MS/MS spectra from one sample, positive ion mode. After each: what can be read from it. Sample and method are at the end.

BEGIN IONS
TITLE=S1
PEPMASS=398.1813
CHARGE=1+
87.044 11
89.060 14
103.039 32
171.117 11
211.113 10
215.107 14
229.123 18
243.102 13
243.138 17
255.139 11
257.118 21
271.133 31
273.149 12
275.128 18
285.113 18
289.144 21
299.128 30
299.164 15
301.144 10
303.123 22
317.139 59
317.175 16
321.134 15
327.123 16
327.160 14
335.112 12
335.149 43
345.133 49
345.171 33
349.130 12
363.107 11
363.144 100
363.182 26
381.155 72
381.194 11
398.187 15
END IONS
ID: C19H28NO8+; most likely C19H24O8 as [M+NH4]+. No structure assigned. (p = 0.98). It comes off at 306 s.
Fragment ions: 87.044 = C4H7O2+ | 89.060 = C4H9O2+ | 103.039 = C4H7O3+ | 171.117 = C13H15+ | 211.113 = C15H15O+ | 215.107 = C14H15O2+ | 229.123 = C15H17O2+ | 243.138 = C16H19O2+ | 255.139 = C17H19O2+ | 257.118 = C16H17O3+ | 271.133 = C17H19O3+ | 273.149 = C17H21O3+ | 275.128 = C16H19O4+ | 285.113 = C17H17O4+ | 289.144 = C17H21O4+ | 299.128 = C18H19O4+ | 301.144 = C18H21O4+ | 303.123 = C17H19O5+ | 317.139 = C18H21O5+ | 321.134 = C17H21O6+ | 327.123 = C19H19O5+ | 335.112 = C17H19O7+ | 335.149 = C18H23O6+ | 345.133 = C19H21O6+ | 363.144 = C19H23O7+ | 381.155 = C19H25O8+

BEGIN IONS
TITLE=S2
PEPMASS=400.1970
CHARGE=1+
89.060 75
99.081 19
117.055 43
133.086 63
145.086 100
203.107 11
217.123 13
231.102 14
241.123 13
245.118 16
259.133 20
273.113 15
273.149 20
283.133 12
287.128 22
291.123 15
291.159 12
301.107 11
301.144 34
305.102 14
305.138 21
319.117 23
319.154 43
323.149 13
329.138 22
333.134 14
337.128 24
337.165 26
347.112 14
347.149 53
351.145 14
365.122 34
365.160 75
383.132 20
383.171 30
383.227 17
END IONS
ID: C19H30NO8+; most likely C19H26O8 as [M+NH4]+. No structure assigned. (p = 0.96). It comes off at 312 s.
Fragment ions: 89.060 = C4H9O2+ | 99.081 = C6H11O+ | 117.055 = C5H9O3+ | 133.086 = C6H13O3+ | 145.086 = C7H13O3+ | 203.107 = C13H15O2+ | 217.123 = C14H17O2+ | 241.123 = C16H17O2+ | 259.133 = C16H19O3+ | 273.113 = C16H17O4+ | 273.149 = C17H21O3+ | 283.133 = C18H19O3+ | 287.128 = C17H19O4+ | 291.123 = C16H19O5+ | 291.159 = C17H23O4+ | 301.107 = C17H17O5+ | 301.144 = C18H21O4+ | 305.102 = C16H17O6+ | 305.138 = C17H21O5+ | 319.117 = C17H19O6+ | 319.154 = C18H23O5+ | 323.149 = C17H23O6+ | 329.138 = C19H21O5+ | 333.134 = C18H21O6+ | 337.128 = C17H21O7+ | 337.165 = C18H25O6+ | 347.149 = C19H23O6+ | 351.145 = C18H23O7+ | 365.160 = C19H25O7+ | 383.171 = C19H27O8+

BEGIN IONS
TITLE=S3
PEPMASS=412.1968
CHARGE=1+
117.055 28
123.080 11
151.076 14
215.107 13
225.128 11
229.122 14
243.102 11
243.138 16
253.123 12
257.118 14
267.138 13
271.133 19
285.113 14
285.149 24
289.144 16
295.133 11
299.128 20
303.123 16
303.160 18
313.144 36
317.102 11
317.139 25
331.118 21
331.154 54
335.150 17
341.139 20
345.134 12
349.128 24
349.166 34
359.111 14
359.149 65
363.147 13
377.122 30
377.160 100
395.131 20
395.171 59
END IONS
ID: C20H30NO8+; most likely C20H26O8 as [M+NH4]+. No structure assigned. (p = 0.96). It comes off at 316 s.
Fragment ions: 117.055 = C5H9O3+ | 123.080 = C8H11O+ | 151.076 = C9H11O2+ | 215.107 = C14H15O2+ | 225.128 = C16H17O+ | 229.122 = C15H17O2+ | 243.138 = C16H19O2+ | 253.123 = C17H17O2+ | 267.138 = C18H19O2+ | 271.133 = C17H19O3+ | 285.113 = C17H17O4+ | 285.149 = C18H21O3+ | 289.144 = C17H21O4+ | 295.133 = C19H19O3+ | 299.128 = C18H19O4+ | 303.123 = C17H19O5+ | 303.160 = C18H23O4+ | 313.144 = C19H21O4+ | 317.102 = C17H17O6+ | 317.139 = C18H21O5+ | 331.118 = C18H19O6+ | 331.154 = C19H23O5+ | 335.150 = C18H23O6+ | 341.139 = C20H21O5+ | 345.134 = C19H21O6+ | 349.128 = C18H21O7+ | 349.166 = C19H25O6+ | 359.149 = C20H23O6+ | 377.160 = C20H25O7+ | 395.171 = C20H27O8+

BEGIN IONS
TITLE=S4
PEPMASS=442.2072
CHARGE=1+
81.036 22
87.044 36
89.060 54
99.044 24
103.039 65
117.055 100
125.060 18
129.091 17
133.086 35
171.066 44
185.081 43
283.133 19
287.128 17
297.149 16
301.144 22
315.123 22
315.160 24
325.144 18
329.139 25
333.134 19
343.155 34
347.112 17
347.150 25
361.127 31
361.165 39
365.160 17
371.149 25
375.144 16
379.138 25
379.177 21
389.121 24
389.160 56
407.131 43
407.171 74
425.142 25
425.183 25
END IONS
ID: C21H32NO9+; most likely C21H28O9 as [M+NH4]+. No structure assigned. (p = 0.96). It comes off at 313 s.
Fragment ions: 87.044 = C4H7O2+ | 89.060 = C4H9O2+ | 99.044 = C5H7O2+ | 103.039 = C4H7O3+ | 117.055 = C5H9O3+ | 125.060 = C7H9O2+ | 129.091 = C7H13O2+ | 133.086 = C6H13O3+ | 171.066 = C8H11O4+ | 185.081 = C9H13O4+ | 283.133 = C18H19O3+ | 297.149 = C19H21O3+ | 301.144 = C18H21O4+ | 315.123 = C18H19O5+ | 315.160 = C19H23O4+ | 325.144 = C20H21O4+ | 329.139 = C19H21O5+ | 333.134 = C18H21O6+ | 343.155 = C20H23O5+ | 347.112 = C18H19O7+ | 347.150 = C19H23O6+ | 361.127 = C19H21O7+ | 361.165 = C20H25O6+ | 365.160 = C19H25O7+ | 371.149 = C21H23O6+ | 375.144 = C20H23O7+ | 379.138 = C19H23O8+ | 389.160 = C21H25O7+ | 407.171 = C21H27O8+

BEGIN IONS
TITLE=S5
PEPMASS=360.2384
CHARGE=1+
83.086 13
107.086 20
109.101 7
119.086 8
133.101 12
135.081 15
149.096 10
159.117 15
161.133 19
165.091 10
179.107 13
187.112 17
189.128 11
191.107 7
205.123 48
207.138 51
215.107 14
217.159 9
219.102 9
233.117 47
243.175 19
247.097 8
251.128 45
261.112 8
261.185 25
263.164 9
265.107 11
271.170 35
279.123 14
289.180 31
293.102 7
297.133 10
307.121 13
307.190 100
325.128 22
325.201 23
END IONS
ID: C18H34NO6+; most likely C18H30O6 as [M+NH4]+. No structure assigned. (p = 0.90). It comes off at 311 s.
Fragment ions: 83.086 = C6H11+ | 107.086 = C8H11+ | 109.101 = C8H13+ | 119.086 = C9H11+ | 133.101 = C10H13+ | 135.081 = C9H11O+ | 149.096 = C10H13O+ | 159.117 = C12H15+ | 161.133 = C12H17+ | 165.091 = C10H13O2+ | 179.107 = C11H15O2+ | 187.112 = C13H15O+ | 189.128 = C13H17O+ | 191.107 = C12H15O2+ | 217.159 = C15H21O+ | 243.175 = C17H23O+ | 261.185 = C17H25O2+ | 263.164 = C16H23O3+ | 271.170 = C18H23O2+ | 289.180 = C18H25O3+ | 307.190 = C18H27O4+ | 325.201 = C18H29O5+

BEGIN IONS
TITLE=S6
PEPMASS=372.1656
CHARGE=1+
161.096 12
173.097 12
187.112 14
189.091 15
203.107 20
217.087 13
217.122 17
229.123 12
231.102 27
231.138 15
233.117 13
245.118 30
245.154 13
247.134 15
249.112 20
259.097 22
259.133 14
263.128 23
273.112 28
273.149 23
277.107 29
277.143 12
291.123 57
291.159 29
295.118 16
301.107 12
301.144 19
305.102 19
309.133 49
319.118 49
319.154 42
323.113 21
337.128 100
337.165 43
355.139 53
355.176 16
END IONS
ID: C17H26NO8+; most likely C17H22O8 as [M+NH4]+. No structure assigned. (p = 0.98). It comes off at 304 s.
Fragment ions: 161.096 = C11H13O+ | 173.097 = C12H13O+ | 187.112 = C13H15O+ | 189.091 = C12H13O2+ | 203.107 = C13H15O2+ | 217.122 = C14H17O2+ | 229.123 = C15H17O2+ | 231.102 = C14H15O3+ | 231.138 = C15H19O2+ | 233.117 = C14H17O3+ | 245.118 = C15H17O3+ | 245.154 = C16H21O2+ | 247.134 = C15H19O3+ | 249.112 = C14H17O4+ | 259.097 = C15H15O4+ | 259.133 = C16H19O3+ | 263.128 = C15H19O4+ | 273.112 = C16H17O4+ | 277.107 = C15H17O5+ | 277.143 = C16H21O4+ | 291.123 = C16H19O5+ | 295.118 = C15H19O6+ | 301.107 = C17H17O5+ | 305.102 = C16H17O6+ | 309.133 = C16H21O6+ | 319.118 = C17H19O6+ | 323.113 = C16H19O7+ | 337.128 = C17H21O7+ | 355.139 = C17H23O8+

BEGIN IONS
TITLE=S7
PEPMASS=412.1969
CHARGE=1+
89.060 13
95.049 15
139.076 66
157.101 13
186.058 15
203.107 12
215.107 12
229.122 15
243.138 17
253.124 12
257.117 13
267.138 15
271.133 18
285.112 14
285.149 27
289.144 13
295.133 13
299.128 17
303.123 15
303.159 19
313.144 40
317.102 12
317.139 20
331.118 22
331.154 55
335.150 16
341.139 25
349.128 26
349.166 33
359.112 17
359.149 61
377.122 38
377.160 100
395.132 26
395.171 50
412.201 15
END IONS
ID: C20H30NO8+; most likely C20H26O8 as [M+NH4]+. No structure assigned. (p = 0.94). It comes off at 303 s.
Fragment ions: 89.060 = C4H9O2+ | 95.049 = C6H7O+ | 139.076 = C8H11O2+ | 157.101 = C12H13+ | 203.107 = C13H15O2+ | 215.107 = C14H15O2+ | 229.122 = C15H17O2+ | 243.138 = C16H19O2+ | 253.124 = C17H17O2+ | 267.138 = C18H19O2+ | 271.133 = C17H19O3+ | 285.112 = C17H17O4+ | 285.149 = C18H21O3+ | 289.144 = C17H21O4+ | 295.133 = C19H19O3+ | 299.128 = C18H19O4+ | 303.123 = C17H19O5+ | 303.159 = C18H23O4+ | 313.144 = C19H21O4+ | 317.102 = C17H17O6+ | 317.139 = C18H21O5+ | 331.118 = C18H19O6+ | 331.154 = C19H23O5+ | 335.150 = C18H23O6+ | 341.139 = C20H21O5+ | 349.128 = C18H21O7+ | 349.166 = C19H25O6+ | 359.149 = C20H23O6+ | 377.160 = C20H25O7+ | 395.171 = C20H27O8+ | 412.201 = C20H30NO8+ precursor

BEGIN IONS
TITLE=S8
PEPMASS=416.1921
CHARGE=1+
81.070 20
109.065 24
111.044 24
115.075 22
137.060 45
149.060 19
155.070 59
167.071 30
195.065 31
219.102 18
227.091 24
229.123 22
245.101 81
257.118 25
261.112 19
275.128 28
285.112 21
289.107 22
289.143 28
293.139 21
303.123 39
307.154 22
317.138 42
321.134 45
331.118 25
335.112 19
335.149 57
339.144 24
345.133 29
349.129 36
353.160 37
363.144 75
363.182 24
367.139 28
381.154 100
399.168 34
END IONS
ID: C19H30NO9+; most likely C19H26O9 as [M+NH4]+. No structure assigned. (p = 0.91). It comes off at 318 s.
Fragment ions: 81.070 = C6H9+ | 109.065 = C7H9O+ | 111.044 = C6H7O2+ | 115.075 = C6H11O2+ | 137.060 = C8H9O2+ | 149.060 = C9H9O2+ | 155.070 = C8H11O3+ | 167.071 = C9H11O3+ | 195.065 = C10H11O4+ | 219.102 = C13H15O3+ | 227.091 = C11H15O5+ | 257.118 = C16H17O3+ | 275.128 = C16H19O4+ | 285.112 = C17H17O4+ | 289.107 = C16H17O5+ | 289.143 = C17H21O4+ | 293.139 = C16H21O5+ | 303.123 = C17H19O5+ | 307.154 = C17H23O5+ | 317.138 = C18H21O5+ | 321.134 = C17H21O6+ | 331.118 = C18H19O6+ | 335.112 = C17H19O7+ | 335.149 = C18H23O6+ | 339.144 = C17H23O7+ | 345.133 = C19H21O6+ | 349.129 = C18H21O7+ | 353.160 = C18H25O7+ | 363.144 = C19H23O7+ | 367.139 = C18H23O8+ | 381.154 = C19H25O8+

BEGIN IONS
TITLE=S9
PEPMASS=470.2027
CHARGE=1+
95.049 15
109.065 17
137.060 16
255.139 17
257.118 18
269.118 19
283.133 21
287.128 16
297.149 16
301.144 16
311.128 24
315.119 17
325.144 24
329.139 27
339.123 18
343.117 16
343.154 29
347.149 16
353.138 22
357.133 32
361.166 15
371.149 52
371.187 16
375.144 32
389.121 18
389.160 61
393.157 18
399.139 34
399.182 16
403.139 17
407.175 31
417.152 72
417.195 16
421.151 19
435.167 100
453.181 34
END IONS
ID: C22H32NO10+; most likely C22H28O10 as [M+NH4]+. No structure assigned. (p = 0.95). It comes off at 303 s.
Fragment ions: 95.049 = C6H7O+ | 109.065 = C7H9O+ | 137.060 = C8H9O2+ | 255.139 = C17H19O2+ | 257.118 = C16H17O3+ | 287.128 = C17H19O4+ | 297.149 = C19H21O3+ | 301.144 = C18H21O4+ | 311.128 = C19H19O4+ | 325.144 = C20H21O4+ | 329.139 = C19H21O5+ | 339.123 = C20H19O5+ | 343.117 = C19H19O6+ | 343.154 = C20H23O5+ | 347.149 = C19H23O6+ | 353.138 = C21H21O5+ | 357.133 = C20H21O6+ | 361.166 = C20H25O6+ | 371.149 = C21H23O6+ | 375.144 = C20H23O7+ | 389.160 = C21H25O7+ | 403.139 = C21H23O8+ | 435.167 = C22H27O9+

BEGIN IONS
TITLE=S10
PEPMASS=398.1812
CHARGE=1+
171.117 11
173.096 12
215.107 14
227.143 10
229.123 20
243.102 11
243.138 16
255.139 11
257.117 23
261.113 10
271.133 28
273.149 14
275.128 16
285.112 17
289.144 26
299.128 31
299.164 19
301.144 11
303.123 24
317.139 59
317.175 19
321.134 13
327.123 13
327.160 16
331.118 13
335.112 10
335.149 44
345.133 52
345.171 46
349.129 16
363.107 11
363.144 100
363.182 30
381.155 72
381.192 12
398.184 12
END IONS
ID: C19H28NO8+; most likely C19H24O8 as [M+NH4]+. No structure assigned. (p = 0.99). It comes off at 313 s.
Fragment ions: 171.117 = C13H15+ | 173.096 = C12H13O+ | 215.107 = C14H15O2+ | 227.143 = C16H19O+ | 229.123 = C15H17O2+ | 243.138 = C16H19O2+ | 255.139 = C17H19O2+ | 257.117 = C16H17O3+ | 261.113 = C15H17O4+ | 271.133 = C17H19O3+ | 273.149 = C17H21O3+ | 275.128 = C16H19O4+ | 285.112 = C17H17O4+ | 289.144 = C17H21O4+ | 299.128 = C18H19O4+ | 301.144 = C18H21O4+ | 303.123 = C17H19O5+ | 317.139 = C18H21O5+ | 321.134 = C17H21O6+ | 327.123 = C19H19O5+ | 331.118 = C18H19O6+ | 335.149 = C18H23O6+ | 345.133 = C19H21O6+ | 349.129 = C18H21O7+ | 363.144 = C19H23O7+ | 381.155 = C19H25O8+ | 398.184 = C19H28NO8+ precursor

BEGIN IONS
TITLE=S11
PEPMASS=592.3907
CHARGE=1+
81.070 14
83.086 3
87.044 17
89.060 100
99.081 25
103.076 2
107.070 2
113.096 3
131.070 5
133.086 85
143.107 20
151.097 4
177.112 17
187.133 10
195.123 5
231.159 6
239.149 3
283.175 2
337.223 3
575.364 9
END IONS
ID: C26H58NO13+; most likely C26H54O13 as [M+NH4]+. No structure assigned. Likely class: Organooxygen compounds. (p = 0.99). It comes off at 316 s.
Fragment ions: 81.070 = C6H9+ | 87.044 = C4H7O2+ | 89.060 = C4H9O2+ | 99.081 = C6H11O+ | 131.070 = C6H11O3+ | 133.086 = C6H13O3+ | 143.107 = C8H15O2+ | 151.097 = C6H15O4+ | 177.112 = C8H17O4+ | 187.133 = C10H19O3+ | 195.123 = C8H19O5+ | 231.159 = C12H23O4+ | 575.364 = C26H55O13+

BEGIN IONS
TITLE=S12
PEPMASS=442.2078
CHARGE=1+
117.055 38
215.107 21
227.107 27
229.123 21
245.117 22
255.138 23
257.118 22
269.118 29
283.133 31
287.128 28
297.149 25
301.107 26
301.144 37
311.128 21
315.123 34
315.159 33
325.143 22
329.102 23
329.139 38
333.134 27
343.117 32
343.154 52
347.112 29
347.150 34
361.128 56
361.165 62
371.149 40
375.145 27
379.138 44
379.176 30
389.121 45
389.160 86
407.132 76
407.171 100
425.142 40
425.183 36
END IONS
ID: C21H32NO9+; most likely C21H28O9 as [M+NH4]+. No structure assigned. (p = 0.97). It comes off at 307 s.
Fragment ions: 117.055 = C5H9O3+ | 215.107 = C14H15O2+ | 227.107 = C15H15O2+ | 229.123 = C15H17O2+ | 245.117 = C15H17O3+ | 283.133 = C18H19O3+ | 297.149 = C19H21O3+ | 301.144 = C18H21O4+ | 311.128 = C19H19O4+ | 315.123 = C18H19O5+ | 315.159 = C19H23O4+ | 325.143 = C20H21O4+ | 329.102 = C18H17O6+ | 329.139 = C19H21O5+ | 333.134 = C18H21O6+ | 343.117 = C19H19O6+ | 343.154 = C20H23O5+ | 347.112 = C18H19O7+ | 347.150 = C19H23O6+ | 361.128 = C19H21O7+ | 361.165 = C20H25O6+ | 371.149 = C21H23O6+ | 375.145 = C20H23O7+ | 379.138 = C19H23O8+ | 379.176 = C20H27O7+ | 389.160 = C21H25O7+ | 407.171 = C21H27O8+

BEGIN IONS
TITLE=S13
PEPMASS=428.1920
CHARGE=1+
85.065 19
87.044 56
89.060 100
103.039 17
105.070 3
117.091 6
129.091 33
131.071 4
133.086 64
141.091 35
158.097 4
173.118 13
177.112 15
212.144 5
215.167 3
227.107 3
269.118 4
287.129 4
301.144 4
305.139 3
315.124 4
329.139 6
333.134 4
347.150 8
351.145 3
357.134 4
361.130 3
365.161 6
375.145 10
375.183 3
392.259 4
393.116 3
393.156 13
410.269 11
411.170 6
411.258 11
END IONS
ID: C20H30NO9+; most likely C20H26O9 as [M+NH4]+. No structure assigned. (p = 0.96). It comes off at 305 s.
Fragment ions: 85.065 = C5H9O+ | 87.044 = C4H7O2+ | 89.060 = C4H9O2+ | 103.039 = C4H7O3+ | 117.091 = C6H13O2+ | 129.091 = C7H13O2+ | 131.071 = C6H11O3+ | 133.086 = C6H13O3+ | 141.091 = C8H13O2+ | 158.097 = C11H12N+ | 173.118 = C9H17O3+ | 177.112 = C8H17O4+ | 212.144 = C15H18N+ | 287.129 = C17H19O4+ | 301.144 = C18H21O4+ | 315.124 = C18H19O5+ | 329.139 = C19H21O5+ | 347.150 = C19H23O6+ | 375.145 = C20H23O7+ | 393.156 = C20H25O8+

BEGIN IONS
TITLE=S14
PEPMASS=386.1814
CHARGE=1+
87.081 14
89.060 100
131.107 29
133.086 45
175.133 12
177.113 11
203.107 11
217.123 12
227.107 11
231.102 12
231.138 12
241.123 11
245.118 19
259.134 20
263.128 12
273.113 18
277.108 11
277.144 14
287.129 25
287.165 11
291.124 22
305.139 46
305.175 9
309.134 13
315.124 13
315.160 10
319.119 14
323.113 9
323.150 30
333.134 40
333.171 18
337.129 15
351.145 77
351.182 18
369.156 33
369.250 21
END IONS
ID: C18H28NO8+; most likely C18H24O8 as [M+NH4]+. No structure assigned. (p = 0.97). It comes off at 314 s.
Fragment ions: 87.081 = C5H11O+ | 89.060 = C4H9O2+ | 131.107 = C7H15O2+ | 133.086 = C6H13O3+ | 175.133 = C9H19O3+ | 177.113 = C8H17O4+ | 203.107 = C13H15O2+ | 217.123 = C14H17O2+ | 227.107 = C15H15O2+ | 231.138 = C15H19O2+ | 241.123 = C16H17O2+ | 245.118 = C15H17O3+ | 259.134 = C16H19O3+ | 263.128 = C15H19O4+ | 273.113 = C16H17O4+ | 277.108 = C15H17O5+ | 277.144 = C16H21O4+ | 287.129 = C17H19O4+ | 291.124 = C16H19O5+ | 305.139 = C17H21O5+ | 309.134 = C16H21O6+ | 315.124 = C18H19O5+ | 319.119 = C17H19O6+ | 323.113 = C16H19O7+ | 323.150 = C17H23O6+ | 333.134 = C18H21O6+ | 337.129 = C17H21O7+ | 351.145 = C18H23O7+ | 369.156 = C18H25O8+

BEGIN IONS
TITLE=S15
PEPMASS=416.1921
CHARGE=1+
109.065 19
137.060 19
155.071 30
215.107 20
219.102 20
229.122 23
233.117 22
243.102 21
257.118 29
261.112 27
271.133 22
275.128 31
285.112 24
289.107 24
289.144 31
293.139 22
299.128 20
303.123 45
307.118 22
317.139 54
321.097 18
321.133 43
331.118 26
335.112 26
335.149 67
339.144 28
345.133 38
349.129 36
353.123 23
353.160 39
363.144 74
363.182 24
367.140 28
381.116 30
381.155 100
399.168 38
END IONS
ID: C19H30NO9+; most likely C19H26O9 as [M+NH4]+. No structure assigned. (p = 0.90). It comes off at 304 s.
Fragment ions: 109.065 = C7H9O+ | 137.060 = C8H9O2+ | 155.071 = C8H11O3+ | 215.107 = C14H15O2+ | 219.102 = C13H15O3+ | 233.117 = C14H17O3+ | 257.118 = C16H17O3+ | 271.133 = C17H19O3+ | 275.128 = C16H19O4+ | 285.112 = C17H17O4+ | 289.107 = C16H17O5+ | 289.144 = C17H21O4+ | 293.139 = C16H21O5+ | 299.128 = C18H19O4+ | 303.123 = C17H19O5+ | 307.118 = C16H19O6+ | 317.139 = C18H21O5+ | 321.097 = C16H17O7+ | 321.133 = C17H21O6+ | 331.118 = C18H19O6+ | 335.112 = C17H19O7+ | 335.149 = C18H23O6+ | 339.144 = C17H23O7+ | 345.133 = C19H21O6+ | 349.129 = C18H21O7+ | 353.123 = C17H21O8+ | 353.160 = C18H25O7+ | 363.144 = C19H23O7+ | 367.140 = C18H23O8+ | 381.155 = C19H25O8+

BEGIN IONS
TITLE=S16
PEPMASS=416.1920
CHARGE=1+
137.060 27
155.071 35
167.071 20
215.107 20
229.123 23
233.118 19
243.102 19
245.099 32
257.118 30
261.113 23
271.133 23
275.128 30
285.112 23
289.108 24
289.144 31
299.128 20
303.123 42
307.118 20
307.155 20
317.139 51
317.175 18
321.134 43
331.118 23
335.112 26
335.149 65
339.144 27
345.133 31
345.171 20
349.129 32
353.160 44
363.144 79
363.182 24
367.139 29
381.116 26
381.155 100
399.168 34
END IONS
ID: C19H30NO9+; most likely C19H26O9 as [M+NH4]+. No structure assigned. (p = 0.90). It comes off at 311 s.
Fragment ions: 137.060 = C8H9O2+ | 155.071 = C8H11O3+ | 167.071 = C9H11O3+ | 215.107 = C14H15O2+ | 233.118 = C14H17O3+ | 257.118 = C16H17O3+ | 271.133 = C17H19O3+ | 275.128 = C16H19O4+ | 285.112 = C17H17O4+ | 289.108 = C16H17O5+ | 289.144 = C17H21O4+ | 299.128 = C18H19O4+ | 303.123 = C17H19O5+ | 307.118 = C16H19O6+ | 307.155 = C17H23O5+ | 317.139 = C18H21O5+ | 321.134 = C17H21O6+ | 331.118 = C18H19O6+ | 335.112 = C17H19O7+ | 335.149 = C18H23O6+ | 339.144 = C17H23O7+ | 345.133 = C19H21O6+ | 349.129 = C18H21O7+ | 353.160 = C18H25O7+ | 363.144 = C19H23O7+ | 367.139 = C18H23O8+ | 381.155 = C19H25O8+

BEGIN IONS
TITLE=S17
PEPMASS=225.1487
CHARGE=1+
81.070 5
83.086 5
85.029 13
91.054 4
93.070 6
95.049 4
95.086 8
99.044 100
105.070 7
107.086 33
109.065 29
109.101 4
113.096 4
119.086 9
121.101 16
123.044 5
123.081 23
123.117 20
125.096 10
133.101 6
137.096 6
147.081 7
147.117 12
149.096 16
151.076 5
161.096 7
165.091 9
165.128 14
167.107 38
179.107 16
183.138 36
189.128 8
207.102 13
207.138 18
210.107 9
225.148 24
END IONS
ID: The ion is C13H21O3+. (p = 1.00). It comes off at 309 s.
Fragment ions: 81.070 = C6H9+ | 83.086 = C6H11+ | 85.029 = C4H5O2+ | 93.070 = C7H9+ | 95.049 = C6H7O+ | 95.086 = C7H11+ | 99.044 = C5H7O2+ | 105.070 = C8H9+ | 107.086 = C8H11+ | 109.065 = C7H9O+ | 113.096 = C7H13O+ | 119.086 = C9H11+ | 121.101 = C9H13+ | 123.044 = C7H7O2+ | 123.081 = C8H11O+ | 123.117 = C9H15+ | 125.096 = C8H13O+ | 133.101 = C10H13+ | 137.096 = C9H13O+ | 147.081 = C10H11O+ | 147.117 = C11H15+ | 149.096 = C10H13O+ | 151.076 = C9H11O2+ | 161.096 = C11H13O+ | 165.091 = C10H13O2+ | 165.128 = C11H17O+ | 167.107 = C10H15O2+ | 179.107 = C11H15O2+ | 183.138 = C11H19O2+ | 189.128 = C13H17O+ | 207.138 = C13H19O2+ | 225.148 = C13H21O3+ precursor

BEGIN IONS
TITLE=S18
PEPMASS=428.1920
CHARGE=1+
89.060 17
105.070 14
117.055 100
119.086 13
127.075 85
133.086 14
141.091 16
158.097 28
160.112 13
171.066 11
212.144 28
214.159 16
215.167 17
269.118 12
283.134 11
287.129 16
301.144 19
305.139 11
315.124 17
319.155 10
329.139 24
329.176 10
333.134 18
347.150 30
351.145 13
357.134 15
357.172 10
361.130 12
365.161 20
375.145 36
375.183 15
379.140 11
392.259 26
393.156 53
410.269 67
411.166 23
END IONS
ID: The ion is C20H30NO9+. (p = 1.00). It comes off at 311 s.
Fragment ions: 89.060 = C4H9O2+ | 105.070 = C8H9+ | 117.055 = C5H9O3+ | 119.086 = C9H11+ | 127.075 = C7H11O2+ | 133.086 = C6H13O3+ | 141.091 = C8H13O2+ | 158.097 = C11H12N+ | 160.112 = C11H14N+ | 171.066 = C8H11O4+ | 212.144 = C15H18N+ | 214.159 = C15H20N+ | 215.167 = C15H21N+• | 269.118 = C17H17O3+ | 283.134 = C18H19O3+ | 287.129 = C17H19O4+ | 301.144 = C18H21O4+ | 305.139 = C17H21O5+ | 315.124 = C18H19O5+ | 319.155 = C18H23O5+ | 329.139 = C19H21O5+ | 333.134 = C18H21O6+ | 351.145 = C18H23O7+ | 357.134 = C20H21O6+ | 361.130 = C19H21O7+ | 375.145 = C20H23O7+ | 379.140 = C19H23O8+ | 393.156 = C20H25O8+ | 411.166 = C20H27O9+

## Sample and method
Source given for the study: Ocean Environmental Samples
Acquired on: Q Exactive
Sample metadata: method: Q Exactive
Data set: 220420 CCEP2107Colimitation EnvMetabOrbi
Keywords: Ocean
Accession: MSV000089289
